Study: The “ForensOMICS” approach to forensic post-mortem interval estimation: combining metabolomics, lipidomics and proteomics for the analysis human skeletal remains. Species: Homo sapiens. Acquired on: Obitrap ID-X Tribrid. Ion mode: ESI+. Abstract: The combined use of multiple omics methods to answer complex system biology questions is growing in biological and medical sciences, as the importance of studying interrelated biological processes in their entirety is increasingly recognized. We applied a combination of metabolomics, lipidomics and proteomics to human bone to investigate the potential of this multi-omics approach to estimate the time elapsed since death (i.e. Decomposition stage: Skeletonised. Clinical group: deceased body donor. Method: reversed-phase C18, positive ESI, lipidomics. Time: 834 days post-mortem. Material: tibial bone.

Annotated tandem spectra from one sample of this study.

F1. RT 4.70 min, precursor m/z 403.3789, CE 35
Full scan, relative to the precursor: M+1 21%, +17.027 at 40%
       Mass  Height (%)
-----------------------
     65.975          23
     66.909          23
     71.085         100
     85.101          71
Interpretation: Composition C24H51O4+; not identified further. (p = 0.94).
Peak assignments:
85.101 = C6H13+
71.085 = C5H11+
Structure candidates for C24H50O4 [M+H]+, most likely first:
2-[2-(2-octadecoxyethoxy)ethoxy]ethanol, CCCCCCCCCCCCCCCCCCOCCOCCOCCO 12%
2,2-didecoxybutane-1,3-diol, CCCCCCCCCCOC(CO)(OCCCCCCCCCC)C(C)O 8%
1-(1-hydroxydodecylperoxy)dodecan-1-ol, CCCCCCCCCCCC(O)OOC(O)CCCCCCCCCCC 6%
not listed 74%

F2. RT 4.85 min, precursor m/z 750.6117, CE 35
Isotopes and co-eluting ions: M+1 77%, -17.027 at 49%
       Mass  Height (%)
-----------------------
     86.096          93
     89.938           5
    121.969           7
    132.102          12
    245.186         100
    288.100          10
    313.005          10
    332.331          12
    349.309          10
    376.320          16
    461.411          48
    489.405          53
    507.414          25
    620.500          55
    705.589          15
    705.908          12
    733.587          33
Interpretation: Formula C45H81N3O4 ([M+Na]+), rings plus double bonds: 7. No structure assigned.
Peak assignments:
733.587 = C45H78N2NaO4+ (loss of NH3)
705.589 = C44H78N2NaO3+ (loss of CH3NO)
620.500 = C39H67NNaO3+
376.320 = C24H42NO2+
332.331 = C23H42N+
245.186 = C12H25N2O3+
132.102 = C6H14NO2+
86.096 = C5H12N+

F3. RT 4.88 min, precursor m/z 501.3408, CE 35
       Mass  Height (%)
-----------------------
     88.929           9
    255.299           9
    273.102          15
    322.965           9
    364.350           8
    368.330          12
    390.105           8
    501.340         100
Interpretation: Not annotated.

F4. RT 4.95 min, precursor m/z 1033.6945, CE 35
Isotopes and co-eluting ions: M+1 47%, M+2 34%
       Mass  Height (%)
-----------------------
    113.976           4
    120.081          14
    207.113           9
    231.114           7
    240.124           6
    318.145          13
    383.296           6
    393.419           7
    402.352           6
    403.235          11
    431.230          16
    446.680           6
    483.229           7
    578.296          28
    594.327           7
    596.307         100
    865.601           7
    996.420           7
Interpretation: No annotation.

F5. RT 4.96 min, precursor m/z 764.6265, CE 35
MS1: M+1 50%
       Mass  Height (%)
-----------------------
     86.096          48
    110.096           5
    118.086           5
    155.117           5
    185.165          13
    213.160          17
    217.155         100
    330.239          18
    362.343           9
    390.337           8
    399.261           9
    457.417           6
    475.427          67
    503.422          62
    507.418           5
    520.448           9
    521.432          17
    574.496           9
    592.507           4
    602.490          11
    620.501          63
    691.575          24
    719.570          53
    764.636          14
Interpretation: No confident match or formula.

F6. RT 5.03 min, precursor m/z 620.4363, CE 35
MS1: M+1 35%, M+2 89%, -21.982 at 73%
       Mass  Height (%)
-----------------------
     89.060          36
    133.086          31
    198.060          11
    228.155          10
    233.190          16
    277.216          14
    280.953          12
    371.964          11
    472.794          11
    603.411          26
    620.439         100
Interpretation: Composition C32H62NO10+; not identified further. (p = 0.97).
Peak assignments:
620.439 = C32H62NO10+ precursor
603.411 = C32H59O10+ (loss of NH3)
277.216 = C18H29O2+
233.190 = C16H25O+
198.060 = C5H12NO7+
89.060 = C4H9O2+

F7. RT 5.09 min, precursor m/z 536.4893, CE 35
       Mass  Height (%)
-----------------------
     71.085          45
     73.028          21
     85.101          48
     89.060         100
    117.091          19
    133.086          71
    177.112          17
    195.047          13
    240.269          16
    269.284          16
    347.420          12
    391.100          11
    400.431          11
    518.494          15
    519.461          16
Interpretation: Ion C30H66NO6+, likely [M+NH4]+ of C30H62O6; structure open. (p = 0.90).
Peak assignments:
519.461 = C30H63O6+ (loss of NH3)
269.284 = C18H37O+
240.269 = C16H34N+
117.091 = C6H13O2+
85.101 = C6H13+
73.028 = C3H5O2+
71.085 = C5H11+
Structure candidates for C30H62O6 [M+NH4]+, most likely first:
CCCCCCCCCCCCCCCCCCCCOCCOCCOCCOCCOCCO (in silico) 17%
not listed 83%

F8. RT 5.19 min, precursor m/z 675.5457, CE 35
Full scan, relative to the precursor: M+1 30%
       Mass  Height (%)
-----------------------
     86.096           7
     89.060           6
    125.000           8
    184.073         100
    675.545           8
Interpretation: Lipid: SM 32:1;O2 (C37H75N2O6P, [M+H]+). Only the total of carbons and double bonds is known.
Peak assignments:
675.545 = C37H76N2O6P+ precursor
184.073 = C5H15NO4P+
125.000 = C2H6O4P+
86.096 = C5H12N+

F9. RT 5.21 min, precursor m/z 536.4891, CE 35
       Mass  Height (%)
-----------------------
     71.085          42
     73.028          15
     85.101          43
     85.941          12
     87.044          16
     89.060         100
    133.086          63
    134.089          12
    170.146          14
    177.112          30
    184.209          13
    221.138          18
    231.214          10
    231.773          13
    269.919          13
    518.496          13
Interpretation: Ion C30H66NO6+, likely [M+NH4]+ of C30H62O6; structure open. (p = 0.90).
Peak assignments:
87.044 = C4H7O2+
85.101 = C6H13+
73.028 = C3H5O2+
71.085 = C5H11+
Structure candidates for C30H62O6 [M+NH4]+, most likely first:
CCCCCCCCCCCCCCCCCCCCOCCOCCOCCOCCOCCO (in silico) 17%
not listed 83%

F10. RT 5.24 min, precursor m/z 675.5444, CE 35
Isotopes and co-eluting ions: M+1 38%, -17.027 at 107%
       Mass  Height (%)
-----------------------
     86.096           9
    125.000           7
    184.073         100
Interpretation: Ion C37H76N2O6P+, likely [M+H]+ of C37H75N2O6P; structure open. (p = 0.96).
Peak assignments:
184.073 = C5H15NO4P+
125.000 = C2H6O4P+
86.096 = C5H12N+

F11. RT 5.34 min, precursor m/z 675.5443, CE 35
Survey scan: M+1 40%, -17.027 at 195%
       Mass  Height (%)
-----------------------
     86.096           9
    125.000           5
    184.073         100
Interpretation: Ion C37H76N2O6P+, likely [M+H]+ of C37H75N2O6P; structure open. (p = 0.96).
Peak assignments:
184.073 = C5H15NO4P+
125.000 = C2H6O4P+
86.096 = C5H12N+

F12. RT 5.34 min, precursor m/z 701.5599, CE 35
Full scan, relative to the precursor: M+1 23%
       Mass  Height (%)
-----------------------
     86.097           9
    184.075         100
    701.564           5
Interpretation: sphingomyelin; SM 34:2;O2; C39H77N2O6P; [M+H]+.
Peak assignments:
701.564 = C39H78N2O6P+ precursor
184.075 = C12H10NO+
86.097 = C5H12N+

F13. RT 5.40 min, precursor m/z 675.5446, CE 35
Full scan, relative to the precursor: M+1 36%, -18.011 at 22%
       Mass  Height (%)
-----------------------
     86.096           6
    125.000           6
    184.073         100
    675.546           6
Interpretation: Level 3: SM 32:1;O2 | C37H75N2O6P | [M+H]+. Sum composition; the individual chains are not resolved.
Peak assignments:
675.546 = C37H76N2O6P+ precursor
184.073 = C5H15NO4P+
125.000 = C2H6O4P+
86.096 = C5H12N+

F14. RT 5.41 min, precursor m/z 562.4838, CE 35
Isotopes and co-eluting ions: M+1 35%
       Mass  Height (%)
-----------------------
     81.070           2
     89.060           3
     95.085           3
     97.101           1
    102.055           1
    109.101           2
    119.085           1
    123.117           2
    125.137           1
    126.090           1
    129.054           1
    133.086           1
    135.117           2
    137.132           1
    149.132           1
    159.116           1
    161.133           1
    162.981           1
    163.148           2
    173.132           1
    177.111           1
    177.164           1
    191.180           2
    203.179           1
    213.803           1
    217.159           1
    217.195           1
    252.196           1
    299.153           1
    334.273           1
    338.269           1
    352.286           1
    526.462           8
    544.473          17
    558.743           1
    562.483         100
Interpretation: Ion C35H64NO4+, likely [M+H]+ of C35H63NO4; structure open. (p = 0.93).
Peak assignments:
562.483 = C35H64NO4+ precursor
544.473 = C35H62NO3+ (loss of H2O)
526.462 = C35H60NO2+ (loss of 2 H2O)
338.269 = C20H36NO3+
334.273 = C21H36NO2+
252.196 = C15H26NO2+
217.195 = C16H25+
217.159 = C15H21O+
203.179 = C15H23+
191.180 = C14H23+
177.164 = C13H21+
173.132 = C13H17+
163.148 = C12H19+
161.133 = C12H17+
159.116 = C12H15+
149.132 = C11H17+
137.132 = C10H17+
135.117 = C10H15+
129.054 = C6H9O3+
123.117 = C9H15+
119.085 = C9H11+
109.101 = C8H13+
102.055 = C4H8NO2+
97.101 = C7H13+
95.085 = C7H11+
81.070 = C6H9+
Structure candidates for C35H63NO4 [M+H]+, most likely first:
35-aminobacteriohopane-31,32,33,34-tetrol, CC(CC(O)C(O)C(O)C(O)CN)C1CCC2(C)C1CCC1(C)C2CCC2C3(C)CCCC(C)(C)C3CCC21C 16%
CC(C(O)C(O)C(O)C(O)CN)C1CCC2(C)C1CCC1(C)C2CCC2C3(C)CCC(C)C(C)(C)C3CCC21C (in silico) 5%
not listed 79%

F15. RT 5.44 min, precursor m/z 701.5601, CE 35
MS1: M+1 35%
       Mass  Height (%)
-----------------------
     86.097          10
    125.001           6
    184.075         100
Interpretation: [M+H]+ of SM 34:2;O2, C39H77N2O6P. (p = 0.97).
Peak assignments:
184.075 = C12H10NO+
125.001 = C2H6O4P+
86.097 = C5H12N+

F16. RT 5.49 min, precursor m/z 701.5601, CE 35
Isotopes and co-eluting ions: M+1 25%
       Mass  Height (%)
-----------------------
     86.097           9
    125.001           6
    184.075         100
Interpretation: [M+H]+ of SM 34:2;O2, C39H77N2O6P. (p = 0.97).
Peak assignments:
184.075 = C12H10NO+
86.097 = C5H12N+

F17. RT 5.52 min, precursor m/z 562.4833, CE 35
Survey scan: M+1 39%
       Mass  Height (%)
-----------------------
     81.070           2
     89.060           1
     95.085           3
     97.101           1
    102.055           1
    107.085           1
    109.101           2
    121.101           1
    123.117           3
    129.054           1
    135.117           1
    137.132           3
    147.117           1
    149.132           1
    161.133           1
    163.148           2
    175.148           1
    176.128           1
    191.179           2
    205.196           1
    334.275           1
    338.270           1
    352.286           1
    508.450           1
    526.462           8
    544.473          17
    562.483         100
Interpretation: Ion C35H64NO4+, likely [M+H]+ of C35H63NO4; structure open. (p = 0.95).
Peak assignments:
562.483 = C35H64NO4+ precursor
544.473 = C35H62NO3+ (loss of H2O)
526.462 = C35H60NO2+ (loss of 2 H2O)
508.450 = C35H58NO+ (loss of 3 H2O)
334.275 = C21H36NO2+
191.179 = C14H23+
176.128 = C8H18NO3+
175.148 = C13H19+
163.148 = C12H19+
161.133 = C12H17+
149.132 = C11H17+
147.117 = C11H15+
137.132 = C10H17+
135.117 = C10H15+
129.054 = C6H9O3+
123.117 = C9H15+
121.101 = C9H13+
109.101 = C8H13+
107.085 = C8H11+
102.055 = C4H8NO2+
97.101 = C7H13+
95.085 = C7H11+
81.070 = C6H9+
Structure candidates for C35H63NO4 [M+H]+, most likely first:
35-aminobacteriohopane-31,32,33,34-tetrol, CC(CC(O)C(O)C(O)C(O)CN)C1CCC2(C)C1CCC1(C)C2CCC2C3(C)CCCC(C)(C)C3CCC21C 16%
CC(C(O)C(O)C(O)C(O)CN)C1CCC2(C)C1CCC1(C)C2CCC2C3(C)CCC(C)C(C)(C)C3CCC21C (in silico) 5%
not listed 79%

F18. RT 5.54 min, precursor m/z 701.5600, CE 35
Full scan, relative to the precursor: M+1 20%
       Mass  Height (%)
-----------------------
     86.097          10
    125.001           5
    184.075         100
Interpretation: Ion C39H78N2O6P+, likely [M+H]+ of C39H77N2O6P; structure open. (p = 1.00).
Peak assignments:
184.075 = C12H10NO+
125.001 = C2H6O4P+
86.097 = C5H12N+
